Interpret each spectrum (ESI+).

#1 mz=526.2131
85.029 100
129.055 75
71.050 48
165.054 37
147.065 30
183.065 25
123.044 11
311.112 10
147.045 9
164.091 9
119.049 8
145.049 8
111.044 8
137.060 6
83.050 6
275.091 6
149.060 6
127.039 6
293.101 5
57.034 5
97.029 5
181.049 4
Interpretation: Level 3: related to the [M+NH4]+ ion of Hexopyranoside, 3,4-dimethoxyphenyl 6-O-(6-deoxy-alpha-L-mannopyranosyl)-, COc1ccc(OC2OC(COC3OC(C)C(O)C(O)C3O)C(O)C(O)C2O)cc1OC, with +CH2O2 (+46.0055 Da). Likely C21H32O14, observed as [M+NH4]+. The formula is firmer than the structure. It comes off at 115 s.
Fragment ions: 164.091 = C6H14NO4+; 147.065 = C6H11O4+; 145.049 = C6H9O4+; 129.055 = C6H9O3+; 127.039 = C6H7O3+; 123.044 = C7H7O2+; 111.044 = C6H7O2+; 97.029 = C5H5O2+; 85.029 = C4H5O2+; 83.050 = C5H7O+; 71.050 = C4H7O+; 57.034 = C3H5O+

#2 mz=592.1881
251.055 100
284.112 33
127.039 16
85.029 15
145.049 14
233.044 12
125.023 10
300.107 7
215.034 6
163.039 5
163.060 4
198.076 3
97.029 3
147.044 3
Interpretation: Composition C24H34NO16+; not identified further. Estimated probability 0.99. It comes off at 116 s.
Fragment ions: 300.107 = C13H18NO7+; 284.112 = C13H18NO6+; 251.055 = C12H11O6+; 233.044 = C12H9O5+; 215.034 = C12H7O4+; 163.039 = C9H7O3+; 145.049 = C6H9O4+; 127.039 = C6H7O3+; 125.023 = C6H5O3+; 85.029 = C4H5O2+

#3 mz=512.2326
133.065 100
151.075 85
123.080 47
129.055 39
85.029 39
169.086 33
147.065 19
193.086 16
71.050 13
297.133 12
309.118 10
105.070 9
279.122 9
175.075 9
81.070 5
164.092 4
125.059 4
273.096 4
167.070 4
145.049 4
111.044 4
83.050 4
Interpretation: Ion C21H38NO13+, likely [M+NH4]+ of C21H34O13; structure open. Estimated probability 0.99. It comes off at 116 s.
Fragment ions: 309.118 = C12H21O9+; 279.122 = C15H19O5+; 273.096 = C12H17O7+; 193.086 = C11H13O3+; 175.075 = C11H11O2+; 169.086 = C9H13O3+; 167.070 = C9H11O3+; 164.092 = C6H14NO4+; 151.075 = C9H11O2+; 147.065 = C6H11O4+; 133.065 = C9H9O+; 129.055 = C6H9O3+; 125.059 = C7H9O2+; 123.080 = C8H11O+; 105.070 = C8H9+; 85.029 = C4H5O2+; 81.070 = C6H9+; 71.050 = C4H7O+

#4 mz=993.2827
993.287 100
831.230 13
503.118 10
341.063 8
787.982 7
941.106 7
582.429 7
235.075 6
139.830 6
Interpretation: Not annotated. It comes off at 119 s.

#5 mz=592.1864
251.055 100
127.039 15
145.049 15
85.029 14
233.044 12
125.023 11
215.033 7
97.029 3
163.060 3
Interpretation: Ion C24H34NO16+, likely [M+NH4]+ of C24H30O16; structure open. Estimated probability 0.98. It comes off at 137 s.
Fragment ions: 251.055 = C12H11O6+; 233.044 = C12H9O5+; 215.033 = C12H7O4+; 145.049 = C6H9O4+; 127.039 = C6H7O3+; 125.023 = C6H5O3+; 85.029 = C4H5O2+

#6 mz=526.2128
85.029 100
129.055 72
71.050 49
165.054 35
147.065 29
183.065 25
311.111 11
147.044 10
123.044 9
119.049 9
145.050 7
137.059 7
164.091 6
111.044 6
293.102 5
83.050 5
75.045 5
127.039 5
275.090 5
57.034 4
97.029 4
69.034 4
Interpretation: Level 3: related to the [M+NH4]+ ion of Hexopyranoside, 3,4-dimethoxyphenyl 6-O-(6-deoxy-alpha-L-mannopyranosyl)-, COc1ccc(OC2OC(COC3OC(C)C(O)C(O)C3O)C(O)C(O)C2O)cc1OC, with +CH2O2 (+46.0055 Da). So [M+NH4]+ of C21H32O14. The link is tentative. It comes off at 137 s.
Fragment ions: 164.091 = C6H14NO4+; 147.065 = C6H11O4+; 145.050 = C6H9O4+; 129.055 = C6H9O3+; 127.039 = C6H7O3+; 123.044 = C7H7O2+; 111.044 = C6H7O2+; 97.029 = C5H5O2+; 85.029 = C4H5O2+; 83.050 = C5H7O+; 75.045 = C3H7O2+; 71.050 = C4H7O+; 69.034 = C4H5O+; 57.034 = C3H5O+

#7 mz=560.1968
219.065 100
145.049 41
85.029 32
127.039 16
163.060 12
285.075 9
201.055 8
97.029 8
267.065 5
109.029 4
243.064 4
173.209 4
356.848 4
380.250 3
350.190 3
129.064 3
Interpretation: Ion C24H34NO14+, likely [M+NH4]+ of C24H30O14; structure open. Likely class: Organooxygen compounds. Estimated probability 0.99. It comes off at 138 s.
Fragment ions: 285.075 = C16H13O5+; 267.065 = C16H11O4+; 219.065 = C12H11O4+; 201.055 = C12H9O3+; 163.060 = C6H11O5+; 145.049 = C6H9O4+; 127.039 = C6H7O3+; 109.029 = C6H5O2+; 97.029 = C5H5O2+; 85.029 = C4H5O2+

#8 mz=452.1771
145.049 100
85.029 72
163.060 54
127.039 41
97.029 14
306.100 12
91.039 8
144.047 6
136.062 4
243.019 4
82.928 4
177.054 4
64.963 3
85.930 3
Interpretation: Ion C18H30NO12+, likely [M+NH4]+ of C18H26O12; structure open. Likely class: Organooxygen compounds. Estimated probability 0.97. It comes off at 138 s.
Chance of each structure for C18H26O12 [M+NH4]+: OCC1OC(OCC2OC(Oc3ccc(O)cc3)C(O)C(O)C2O)C(O)C(O)C1O 0.07; OCC1OC(OC2C(Oc3ccc(O)cc3)OC(CO)C(O)C2O)C(O)C(O)C1O 0.05; other 0.88
Fragment ions: 163.060 = C6H11O5+; 145.049 = C6H9O4+; 127.039 = C6H7O3+; 97.029 = C5H5O2+; 91.039 = C3H7O3+; 85.029 = C4H5O2+

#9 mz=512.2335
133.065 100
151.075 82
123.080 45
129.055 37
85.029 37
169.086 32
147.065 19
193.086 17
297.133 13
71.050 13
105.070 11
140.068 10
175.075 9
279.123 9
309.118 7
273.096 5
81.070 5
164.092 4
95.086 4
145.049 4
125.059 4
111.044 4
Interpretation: Ion C21H38NO13+, likely [M+NH4]+ of C21H34O13; structure open. Likely class: Prenol lipids. Estimated probability 0.99. It comes off at 179 s.
Fragment ions: 309.118 = C12H21O9+; 279.123 = C15H19O5+; 273.096 = C12H17O7+; 193.086 = C11H13O3+; 175.075 = C11H11O2+; 169.086 = C9H13O3+; 164.092 = C6H14NO4+; 151.075 = C9H11O2+; 147.065 = C6H11O4+; 133.065 = C9H9O+; 129.055 = C6H9O3+; 123.080 = C8H11O+; 105.070 = C8H9+; 85.029 = C4H5O2+; 81.070 = C6H9+; 71.050 = C4H7O+

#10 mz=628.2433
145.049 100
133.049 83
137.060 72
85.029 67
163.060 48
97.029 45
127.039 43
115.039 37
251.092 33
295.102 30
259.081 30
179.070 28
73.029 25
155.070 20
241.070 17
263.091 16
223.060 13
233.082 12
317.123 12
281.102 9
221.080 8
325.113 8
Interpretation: Ion C25H42NO17+, likely [M+NH4]+ of C25H38O17; structure open. Estimated probability 1.00. It comes off at 185 s.
Fragment ions: 325.113 = C12H21O10+; 317.123 = C14H21O8+; 295.102 = C11H19O9+; 281.102 = C14H17O6+; 263.091 = C14H15O5+; 259.081 = C11H15O7+; 251.092 = C13H15O5+; 241.070 = C11H13O6+; 233.082 = C13H13O4+; 223.060 = C11H11O5+; 179.070 = C10H11O3+; 163.060 = C6H11O5+; 155.070 = C8H11O3+; 145.049 = C6H9O4+; 137.060 = C8H9O2+; 133.049 = C5H9O4+; 127.039 = C6H7O3+; 115.039 = C5H7O3+; 97.029 = C5H5O2+; 85.029 = C4H5O2+; 73.029 = C3H5O2+

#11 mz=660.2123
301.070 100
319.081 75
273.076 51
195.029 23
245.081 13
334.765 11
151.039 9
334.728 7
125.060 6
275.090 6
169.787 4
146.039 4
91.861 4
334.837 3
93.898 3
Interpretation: Ion C28H38NO17+, likely [M+NH4]+ of C28H34O17; structure open. Estimated probability 0.96. It comes off at 189 s.
Fragment ions: 319.081 = C16H15O7+; 301.070 = C16H13O6+; 275.090 = C15H15O5+; 273.076 = C15H13O5+; 245.081 = C14H13O4+; 195.029 = C9H7O5+; 151.039 = C8H7O3+; 125.060 = C7H9O2+

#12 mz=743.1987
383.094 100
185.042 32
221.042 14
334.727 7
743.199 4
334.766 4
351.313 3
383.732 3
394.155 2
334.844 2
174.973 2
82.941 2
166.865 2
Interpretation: Composition C30H40NaO20+; not identified further. Estimated probability 0.97. It comes off at 200 s.
Fragment ions: 743.199 = precursor; 383.094 = C15H20NaO10+; 221.042 = C9H10NaO5+; 185.042 = C6H10NaO5+

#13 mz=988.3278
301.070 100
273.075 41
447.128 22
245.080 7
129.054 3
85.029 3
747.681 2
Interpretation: No confident match or formula. It comes off at 204 s.

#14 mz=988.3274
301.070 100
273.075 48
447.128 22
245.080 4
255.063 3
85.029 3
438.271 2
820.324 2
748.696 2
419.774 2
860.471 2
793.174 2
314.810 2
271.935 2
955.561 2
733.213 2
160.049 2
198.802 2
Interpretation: Unknown. It comes off at 206 s.

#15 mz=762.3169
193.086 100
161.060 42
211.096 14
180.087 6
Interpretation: Ion C34H52NO18+, likely [M+NH4]+ of C34H48O18; structure open. Estimated probability 0.98. It comes off at 212 s.
Fragment ions: 211.096 = C11H15O4+; 193.086 = C11H13O3+; 180.087 = C6H14NO5+; 161.060 = C10H9O2+

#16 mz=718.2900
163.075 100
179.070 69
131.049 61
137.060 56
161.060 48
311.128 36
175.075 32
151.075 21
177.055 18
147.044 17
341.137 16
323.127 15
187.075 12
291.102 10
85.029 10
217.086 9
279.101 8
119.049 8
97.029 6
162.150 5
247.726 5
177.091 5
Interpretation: Ion C32H48NO17+, likely [M+NH4]+ of C32H44O17; structure open. Estimated probability 0.96. It comes off at 219 s.
Chance of each structure for C32H44O17 [M+NH4]+: COc1cc(C=CCOC2OC(CO)C(O)C(O)C2O)ccc1OC(CO)C(O)c1ccc(OC2OC(CO)C(O)C(O)C2O)c(OC)c1 0.14; COc1cc(C=CCO)ccc1OC(CO)C(OC1OC(CO)C(O)C(O)C1O)c1ccc(OC2OC(CO)C(O)C(O)C2O)c(OC)c1 (in silico) 0.03; other 0.83
Fragment ions: 323.127 = C20H19O4+; 311.128 = C19H19O4+; 291.102 = C19H15O3+; 279.101 = C18H15O3+; 217.086 = C13H13O3+; 187.075 = C12H11O2+; 179.070 = C10H11O3+; 177.091 = C11H13O2+; 177.055 = C10H9O3+; 175.075 = C11H11O2+; 163.075 = C10H11O2+; 162.150 = C8H20NO2+; 161.060 = C10H9O2+; 151.075 = C9H11O2+; 147.044 = C9H7O2+; 137.060 = C8H9O2+; 131.049 = C9H7O+; 119.049 = C8H7O+; 97.029 = C5H5O2+; 85.029 = C4H5O2+

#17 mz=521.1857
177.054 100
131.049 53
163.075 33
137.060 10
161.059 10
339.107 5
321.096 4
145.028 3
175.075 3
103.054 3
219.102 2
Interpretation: Best ion formula, uncertain: C22H33O14+. Estimated probability 0.71. It comes off at 229 s.
Fragment ions: 339.107 = C16H19O8+ (C6H14O6 lost); 177.054 = C10H9O3+; 163.075 = C10H11O2+; 161.059 = C10H9O2+; 137.060 = C8H9O2+; 131.049 = C9H7O+

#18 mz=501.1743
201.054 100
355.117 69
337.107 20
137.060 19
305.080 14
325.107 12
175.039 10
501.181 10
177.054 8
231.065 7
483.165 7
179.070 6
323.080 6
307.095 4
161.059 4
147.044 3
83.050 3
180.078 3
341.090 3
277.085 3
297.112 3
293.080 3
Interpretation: Composition C26H29O10+; not identified further. Estimated probability 0.96. It comes off at 252 s.
Fragment ions: 501.181 = precursor; 483.165 = C26H27O9+ (H2O lost); 355.117 = C20H19O6+ (C6H10O4 lost); 337.107 = C20H17O5+ (C6H12O5 lost); 325.107 = C19H17O5+ (C7H12O5 lost); 307.095 = C19H15O4+ (C7H14O6 lost); 305.080 = C19H13O4+ (C7H16O6 lost); 231.065 = C13H11O4+; 201.054 = C12H9O3+; 179.070 = C10H11O3+; 177.054 = C10H9O3+; 175.039 = C10H7O3+; 137.060 = C8H9O2+

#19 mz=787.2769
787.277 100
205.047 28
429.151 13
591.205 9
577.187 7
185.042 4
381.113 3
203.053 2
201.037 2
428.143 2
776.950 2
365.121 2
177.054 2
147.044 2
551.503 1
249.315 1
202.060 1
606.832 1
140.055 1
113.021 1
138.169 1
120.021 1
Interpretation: Ion C37H48NaO17+, likely [M+Na]+ of C37H48O17; structure open. Estimated probability 0.96. It comes off at 255 s.
Fragment ions: 787.277 = precursor; 577.187 = C26H34NaO13+; 381.113 = C25H17O4+; 365.121 = C16H22NaO8+; 205.047 = C9H10NaO4+; 203.053 = C6H12NaO6+; 201.037 = C6H10NaO6+; 185.042 = C6H10NaO5+; 177.054 = C10H9O3+; 147.044 = C9H7O2+; 113.021 = C3H6NaO3+

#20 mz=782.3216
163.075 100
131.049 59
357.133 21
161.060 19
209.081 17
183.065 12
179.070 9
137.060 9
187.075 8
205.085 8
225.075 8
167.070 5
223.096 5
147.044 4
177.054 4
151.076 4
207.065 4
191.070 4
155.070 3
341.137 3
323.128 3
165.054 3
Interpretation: Ion C37H52NO17+, likely [M+NH4]+ of C37H48O17; structure open. Estimated probability 0.95. It comes off at 257 s.
Fragment ions: 357.133 = C20H21O6+; 225.075 = C11H13O5+; 223.096 = C12H15O4+; 209.081 = C11H13O4+; 205.085 = C12H13O3+; 187.075 = C12H11O2+; 183.065 = C9H11O4+; 179.070 = C10H11O3+; 177.054 = C10H9O3+; 167.070 = C9H11O3+; 163.075 = C10H11O2+; 161.060 = C10H9O2+; 147.044 = C9H7O2+; 137.060 = C8H9O2+; 131.049 = C9H7O+

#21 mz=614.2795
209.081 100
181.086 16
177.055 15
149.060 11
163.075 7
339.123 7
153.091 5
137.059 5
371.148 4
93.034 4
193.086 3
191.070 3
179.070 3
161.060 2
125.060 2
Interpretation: Ion C29H44NO13+, likely [M+NH4]+ of C29H40O13; structure open. Estimated probability 0.94. It comes off at 258 s.
Fragment ions: 209.081 = C11H13O4+; 181.086 = C10H13O3+; 177.055 = C10H9O3+; 163.075 = C10H11O2+; 153.091 = C9H13O2+; 149.060 = C9H9O2+; 137.059 = C8H9O2+

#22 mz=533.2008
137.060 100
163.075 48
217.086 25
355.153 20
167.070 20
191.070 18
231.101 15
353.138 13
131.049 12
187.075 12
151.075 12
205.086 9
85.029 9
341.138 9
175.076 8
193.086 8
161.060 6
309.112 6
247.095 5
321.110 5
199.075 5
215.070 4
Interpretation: Composition C27H33O11+; not identified further. Estimated probability 0.99. It comes off at 258 s.
Fragment ions: 355.153 = C21H23O5+ (C6H10O6 lost); 353.138 = C21H21O5+ (C6H12O6 lost); 341.138 = C20H21O5+ (C7H12O6 lost); 309.112 = C19H17O4+; 231.101 = C14H15O3+; 217.086 = C13H13O3+; 215.070 = C13H11O3+; 205.086 = C12H13O3+; 199.075 = C13H11O2+; 193.086 = C11H13O3+; 191.070 = C11H11O3+; 187.075 = C12H11O2+; 175.076 = C11H11O2+; 167.070 = C9H11O3+; 163.075 = C10H11O2+; 161.060 = C10H9O2+; 151.075 = C9H11O2+; 137.060 = C8H9O2+; 131.049 = C9H7O+; 85.029 = C4H5O2+

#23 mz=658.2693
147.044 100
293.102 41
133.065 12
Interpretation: Ion C30H44NO15+, likely [M+NH4]+ of C30H40O15; structure open. Likely class: Prenol lipids. Estimated probability 0.99. It comes off at 261 s.
Fragment ions: 293.102 = C15H17O6+; 147.044 = C9H7O2+; 133.065 = C9H9O+

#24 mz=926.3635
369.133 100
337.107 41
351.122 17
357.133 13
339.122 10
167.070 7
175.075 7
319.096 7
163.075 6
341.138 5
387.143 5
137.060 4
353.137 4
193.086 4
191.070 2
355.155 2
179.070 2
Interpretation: Ion C43H60NO21+, likely [M+NH4]+ of C43H56O21; structure open. Estimated probability 0.93. It comes off at 264 s.
Fragment ions: 387.143 = C21H23O7+; 369.133 = C21H21O6+; 357.133 = C20H21O6+; 351.122 = C21H19O5+; 341.138 = C20H21O5+; 339.122 = C20H19O5+; 337.107 = C20H17O5+; 319.096 = C20H15O4+; 175.075 = C11H11O2+; 167.070 = C9H11O3+; 163.075 = C10H11O2+

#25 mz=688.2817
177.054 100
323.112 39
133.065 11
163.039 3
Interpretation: Ion C31H46NO16+, likely [M+NH4]+ of C31H42O16; structure open. Estimated probability 1.00. It comes off at 265 s.
Fragment ions: 323.112 = C16H19O7+; 177.054 = C10H9O3+; 133.065 = C9H9O+

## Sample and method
Organism: Veronicastrum virginicum
Instrument: Orbitrap Fusion
Material: stem
Setting: botanical garden, adult live plants
Study: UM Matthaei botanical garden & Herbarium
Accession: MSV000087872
